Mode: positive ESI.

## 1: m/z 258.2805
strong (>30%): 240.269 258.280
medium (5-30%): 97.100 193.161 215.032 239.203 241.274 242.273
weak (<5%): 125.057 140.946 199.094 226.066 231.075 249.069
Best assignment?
C16H36NO+; most likely C16H35NO as [M+H]+. No structure assigned. Estimated probability 0.90. It comes off at 4.4 min.
Assigned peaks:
m/z 258.280 C16H36NO+ precursor
m/z 240.269 C16H34N+ loss of H2O
Chance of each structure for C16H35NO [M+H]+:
1-aminohexadecan-2-ol, CCCCCCCCCCCCCCC(O)CN, p=20%
something else, p=80%

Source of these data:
MS platform: impact
Sample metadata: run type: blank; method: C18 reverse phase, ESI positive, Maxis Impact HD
Study: Malawi Legume Study
MassIVE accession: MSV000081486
